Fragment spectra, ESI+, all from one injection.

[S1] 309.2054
mz:59.0496 ab:54 C3H7O+
mz:67.0546 ab:31 C5H7+
mz:71.0494 ab:45 C4H7O+
mz:81.0702 ab:59 C6H9+
mz:85.0649 ab:53 C5H9O+
mz:93.0702 ab:43 C7H9+
mz:95.0492 ab:100 C6H7O+
mz:95.0856 ab:37 C7H11+
mz:97.0647 ab:43 C6H9O+
mz:99.0440 ab:99 C5H7O2+
mz:101.0601 ab:36 C5H9O2+
mz:109.0650 ab:43 C7H9O+
mz:109.1012 ab:30 C8H13+
mz:111.0805 ab:44 C7H11O+
mz:113.0596 ab:54 C6H9O2+
mz:119.0856 ab:31 C9H11+
mz:121.1013 ab:30 C9H13+
mz:123.0808 ab:37 C8H11O+
mz:127.0755 ab:41 C7H11O2+
mz:133.1012 ab:33 C10H13+
mz:137.0962 ab:30 C9H13O+
mz:163.0733 ab:47
mz:169.0473 ab:30
mz:215.1438 ab:30 C15H19O+
mz:245.0687 ab:36
mz:273.1848 ab:48 C18H25O2+
mz:291.1952 ab:61 C18H27O3+
mz:309.2072 ab:89 C18H29O4+ (precursor)
ID: Ion formula probably C18H29O4+. RT 2.2 min.

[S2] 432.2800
mz:87.0440 ab:6 C4H7O2+
mz:89.0597 ab:100 C4H9O2+
mz:133.0859 ab:60 C6H13O3+
mz:177.1122 ab:18 C8H17O4+
mz:415.2547 ab:12 C18H39O10+
ID: Nonaethylene glycol, OCCOCCOCCOCCOCCOCCOCCOCCOCCO or a close isomer (C18H38O10, [M+NH4]+). Likely class: Organooxygen compounds. RT 2.1 min.
Ranked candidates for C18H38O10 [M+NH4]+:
- Nonaethylene glycol, OCCOCCOCCOCCOCCOCCOCCOCCOCCO, p=0.44
- other, p=0.56

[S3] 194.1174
mz:58.0656 ab:13 C3H8N+
mz:84.9598 ab:19
mz:89.0597 ab:15
mz:102.9702 ab:5
mz:107.0490 ab:2 C7H7O+
mz:120.9806 ab:2
mz:133.0862 ab:4
mz:135.0440 ab:47 C8H7O2+
mz:136.0473 ab:2
mz:141.9701 ab:3
mz:142.9783 ab:5
mz:148.9758 ab:4
mz:149.0597 ab:3 C9H9O2+
mz:166.9861 ab:2
mz:170.9740 ab:7
mz:176.9818 ab:6
mz:188.9741 ab:1
mz:194.1175 ab:100 C11H16NO2+ (precursor)
ID: Composition C11H16NO2+; not identified further. RT 0.9 min.
Ranked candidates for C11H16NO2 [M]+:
- (4-carboxyphenyl)methyl-trimethylazanium, C[N+](C)(C)Cc1ccc(C(=O)O)cc1, p=0.52
- (3-carboxyphenyl)methyl-trimethylazanium, C[N+](C)(C)Cc1cccc(C(=O)O)c1, p=0.05
- other, p=0.43

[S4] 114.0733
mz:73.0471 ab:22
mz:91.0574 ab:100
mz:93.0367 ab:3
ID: Not annotated. RT 1.4 min.

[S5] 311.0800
mz:81.0701 ab:8
mz:85.0650 ab:4
mz:92.0495 ab:13 C6H6N+
mz:93.0700 ab:4
mz:95.0491 ab:8
mz:95.0856 ab:7
mz:97.0649 ab:5
mz:99.0441 ab:6
mz:101.0597 ab:13
mz:107.0857 ab:4
mz:108.0444 ab:26 C6H6NO+
mz:109.1010 ab:3
mz:119.0854 ab:4
mz:121.1012 ab:4
mz:123.0416 ab:8
mz:123.0805 ab:7
mz:133.1012 ab:4
mz:137.0577 ab:4
mz:149.0233 ab:8
mz:155.0687 ab:5
mz:156.0114 ab:56 C6H6NO2S+
mz:156.0769 ab:65 C6H10N3O2+
mz:218.0232 ab:10 C6H8N3O4S+
mz:237.1102 ab:4
mz:245.1032 ab:16 C12H13N4O2+
mz:275.2003 ab:8
mz:293.2106 ab:9
mz:311.0803 ab:100 C12H15N4O4S+ (precursor)
ID: Formula C12H14N4O4S, ion [M+H]+. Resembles Sulfadimethoxine (COc1cc(NS(=O)(=O)c2ccc(N)cc2)nc(OC)n1) but not peak for peak; possibly an isomer. Alternative with the same formula: Sulfadoxine (COc1ncnc(NS(=O)(=O)c2ccc(N)cc2)c1OC). Class: Benzene and substituted derivatives. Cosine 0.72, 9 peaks. RT 2.2 min.

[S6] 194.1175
mz:58.0656 ab:15 C3H8N+
mz:59.0495 ab:1
mz:84.9598 ab:16
mz:89.0597 ab:19
mz:102.9702 ab:4
mz:107.0492 ab:3 C7H7O+
mz:120.9808 ab:3
mz:133.0860 ab:4
mz:135.0440 ab:47 C8H7O2+
mz:136.0473 ab:2
mz:138.0662 ab:2
mz:141.9703 ab:3
mz:142.9780 ab:4
mz:148.9758 ab:3
mz:149.0120 ab:1
mz:149.0598 ab:4 C9H9O2+
mz:165.0074 ab:2
mz:166.9860 ab:1
mz:170.9738 ab:7
mz:176.9820 ab:4
mz:194.1176 ab:100 C11H16NO2+ (precursor)
ID: Composition C11H16NO2+; not identified further. RT 0.4 min.
Ranked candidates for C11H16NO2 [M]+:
- (4-carboxyphenyl)methyl-trimethylazanium, C[N+](C)(C)Cc1ccc(C(=O)O)cc1, p=0.52
- (3-carboxyphenyl)methyl-trimethylazanium, C[N+](C)(C)Cc1cccc(C(=O)O)c1, p=0.05
- other, p=0.43

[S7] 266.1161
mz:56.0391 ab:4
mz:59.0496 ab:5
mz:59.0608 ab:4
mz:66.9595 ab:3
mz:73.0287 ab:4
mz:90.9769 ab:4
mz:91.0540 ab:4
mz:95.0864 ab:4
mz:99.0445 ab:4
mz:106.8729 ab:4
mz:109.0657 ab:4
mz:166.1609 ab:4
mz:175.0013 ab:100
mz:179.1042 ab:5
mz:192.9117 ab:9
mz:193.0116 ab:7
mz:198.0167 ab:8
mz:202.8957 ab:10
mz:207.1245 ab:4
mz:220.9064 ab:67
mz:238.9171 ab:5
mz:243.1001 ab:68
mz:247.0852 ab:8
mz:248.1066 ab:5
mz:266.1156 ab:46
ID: No confident match or formula. RT 2.0 min.

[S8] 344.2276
mz:70.0648 ab:4
mz:86.0966 ab:3
mz:87.0441 ab:21 C4H7O2+
mz:89.0597 ab:100 C4H9O2+ (*CCOCCO)
mz:133.0858 ab:54 C6H13O3+ (*CCOCCOCCO)
mz:140.0678 ab:5
mz:175.0972 ab:4 C8H15O4+
mz:177.1121 ab:18 C8H17O4+ (*CCOCCOCCOCCO)
mz:194.9399 ab:17
mz:212.9511 ab:19
mz:217.9561 ab:16
mz:224.9624 ab:3
mz:249.1155 ab:4
mz:270.8938 ab:5
mz:276.7125 ab:4
mz:298.8906 ab:6
mz:303.8749 ab:3
mz:327.2014 ab:33 C14H31O8+
mz:341.1736 ab:3
ID: C14H30O8, seen as [M+NH4]+; assigned to heptaethylene glycol, OCCOCCOCCOCCOCCOCCOCCO. Likely class: Organooxygen compounds. RT 2.0 min.
Ranked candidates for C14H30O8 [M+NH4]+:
- heptaethylene glycol, OCCOCCOCCOCCOCCOCCOCCO, p=0.91
- other, p=0.09
